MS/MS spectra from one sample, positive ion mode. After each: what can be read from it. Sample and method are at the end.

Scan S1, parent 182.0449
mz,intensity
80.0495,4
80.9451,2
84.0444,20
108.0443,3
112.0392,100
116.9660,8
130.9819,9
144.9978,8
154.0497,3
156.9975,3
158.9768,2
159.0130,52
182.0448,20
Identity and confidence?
Ion formula C8H8NO4+; adduct and structure open. Eluted at 0.4 min.
Peak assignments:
  84.0444 C4H6NO+ (loss of C4H2O3)
  112.0392 C5H6NO2+ (loss of C3H2O2)
  182.0448 precursor

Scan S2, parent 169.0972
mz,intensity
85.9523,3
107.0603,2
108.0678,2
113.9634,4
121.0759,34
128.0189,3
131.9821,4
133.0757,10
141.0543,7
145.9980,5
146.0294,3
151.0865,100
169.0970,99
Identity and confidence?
Ion C8H13N2O2+, likely [M+H]+ of C8H12N2O2; structure open. Likely class: Diazines. Eluted at 0.5 min.
Peak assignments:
  121.0759 C7H9N2+ (loss of CH4O2)
  133.0757 C8H9N2+ (loss of 2 H2O)
  151.0865 C8H11N2O+ (loss of H2O)
  169.0970 precursor
Chance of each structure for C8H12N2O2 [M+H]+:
  2-[5-(2-hydroxyethyl)pyrazin-2-yl]ethanol, OCCc1cnc(CCO)cn1 0.24
  2-[6-(2-hydroxyethyl)pyrazin-2-yl]ethanol, OCCc1cncc(CCO)n1 0.15
  2-[3-(2-hydroxyethyl)pyrazin-2-yl]ethanol, OCCc1nccnc1CCO 0.04
  something else 0.57

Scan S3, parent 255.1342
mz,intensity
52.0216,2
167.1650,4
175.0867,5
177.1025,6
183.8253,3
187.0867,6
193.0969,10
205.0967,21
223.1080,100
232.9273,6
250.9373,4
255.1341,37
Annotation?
Ion C12H19N2O4+, likely [M+H]+ of C12H18N2O4; structure open. Eluted at 2.1 min.
Peak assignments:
  175.0867 C10H11N2O+ (loss of C2H8O3)
  177.1025 C10H13N2O+ (loss of C2H6O3)
  187.0867 C11H11N2O+ (loss of CH8O3)
  193.0969 C10H13N2O2+ (loss of C2H6O2)
  205.0967 C11H13N2O2+ (loss of CH6O2)
  223.1080 C11H15N2O3+ (loss of CH4O)
  255.1341 precursor

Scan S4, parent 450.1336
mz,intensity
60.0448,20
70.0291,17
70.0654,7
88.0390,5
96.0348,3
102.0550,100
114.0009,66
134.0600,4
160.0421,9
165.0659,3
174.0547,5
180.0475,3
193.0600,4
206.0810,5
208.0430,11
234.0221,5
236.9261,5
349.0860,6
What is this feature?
Formula C20H23N3O7S ([M+H]+), rings plus double bonds: 11. No structure assigned. Eluted at 2.9 min.
Peak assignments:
  60.0448 C2H6NO+
  70.0291 C3H4NO+
  70.0654 C4H8N+
  88.0390 C3H6NO2+
  102.0550 C4H8NO2+
  114.0009 C4H4NOS+
  160.0421 C6H10NO2S+
  174.0547 C10H8NO2+
  193.0600 C9H9N2O3+
  206.0810 C11H12NO3+
  208.0430 C10H10NO2S+
  234.0221 C11H8NO3S+
  349.0860 C16H17N2O5S+

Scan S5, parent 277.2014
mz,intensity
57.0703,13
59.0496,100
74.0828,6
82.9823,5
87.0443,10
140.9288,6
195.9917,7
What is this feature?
Ion C14H29O5+, likely [M+H]+ of C14H28O5; structure open. Eluted at 4.8 min.
Peak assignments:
  57.0703 C4H9+
  59.0496 C3H7O+
  87.0443 C4H7O2+

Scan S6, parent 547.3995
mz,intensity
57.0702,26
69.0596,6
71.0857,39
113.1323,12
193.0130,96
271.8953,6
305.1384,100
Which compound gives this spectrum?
Ion formula C33H55O6+; adduct and structure open. Likely class: Benzene and substituted derivatives. Eluted at 8.1 min.
Peak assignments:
  57.0702 C4H9+
  71.0857 C5H11+
  113.1323 C8H17+
  193.0130 C9H5O5+
  305.1384 C17H21O5+

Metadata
Mass spectrometer: Q Exactive
Run details: material: drug tablet or capsule; treatment: Amoxicillin; drug class: beta-lactam; extract: methanol-water (1:1); method: C18 reverse phase, positive ESI, Q Exactive
Dataset: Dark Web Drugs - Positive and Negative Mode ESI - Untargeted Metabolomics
